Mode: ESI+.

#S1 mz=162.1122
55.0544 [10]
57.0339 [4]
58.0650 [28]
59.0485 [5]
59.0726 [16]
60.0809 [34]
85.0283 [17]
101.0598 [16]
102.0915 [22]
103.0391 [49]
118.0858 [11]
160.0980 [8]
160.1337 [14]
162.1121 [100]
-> The ion is C7H16NO3+. Class: Organonitrogen compounds. Eluted at 46 s.

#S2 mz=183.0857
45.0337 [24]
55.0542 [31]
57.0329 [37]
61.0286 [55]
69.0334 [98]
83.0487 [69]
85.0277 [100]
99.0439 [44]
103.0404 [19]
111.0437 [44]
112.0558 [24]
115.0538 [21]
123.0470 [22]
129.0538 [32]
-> Ion C6H15O6+, likely [M+H]+ of C6H14O6; structure open. Eluted at 51 s.
Possible structures for C6H14O6 [M+H]+ (probability): Mannitol, OCC(O)C(O)C(O)C(O)CO, p=22%; 3-[(1S)-1,2-dihydroxyethoxy]butane-1,2,4-triol, OCC(O)OC(CO)C(O)CO, p=4%; something else, p=74%

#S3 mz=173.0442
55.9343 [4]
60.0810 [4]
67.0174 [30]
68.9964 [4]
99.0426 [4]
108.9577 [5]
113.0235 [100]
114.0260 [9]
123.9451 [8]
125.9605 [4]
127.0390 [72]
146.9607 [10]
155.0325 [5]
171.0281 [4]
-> Ion C7H9O5+, likely [M+H]+ of C7H8O5; structure open. Eluted at 58 s.
Possible structures for C7H8O5 [M+H]+ (probability): 2-[(2S)-3-methoxy-5-oxo-2H-furan-2-yl]acetic acid, COC1=CC(=O)OC1CC(=O)O, p=21%; COC(=O)C1(O)OC(=O)C=C1C (in silico), p=3%; something else, p=76%

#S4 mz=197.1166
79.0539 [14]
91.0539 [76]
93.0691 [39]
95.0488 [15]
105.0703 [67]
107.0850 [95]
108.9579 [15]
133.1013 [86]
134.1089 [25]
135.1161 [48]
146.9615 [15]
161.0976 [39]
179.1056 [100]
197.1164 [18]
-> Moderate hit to Loliolide, CC1(C)CC(O)CC2(C)OC(=O)C=C12; C11H16O3 as [M+H]+. The formula is firmer than the structure. Eluted at 355 s.

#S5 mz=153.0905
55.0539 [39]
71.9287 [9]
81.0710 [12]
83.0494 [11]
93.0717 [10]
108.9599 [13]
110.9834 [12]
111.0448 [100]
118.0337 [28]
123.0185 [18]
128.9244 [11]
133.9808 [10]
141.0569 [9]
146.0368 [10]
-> The ion is C9H13O2+. Eluted at 399 s.

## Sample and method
Source: Dictyotales
MS platform: UHPLC-ESI-MS qTof
Preparation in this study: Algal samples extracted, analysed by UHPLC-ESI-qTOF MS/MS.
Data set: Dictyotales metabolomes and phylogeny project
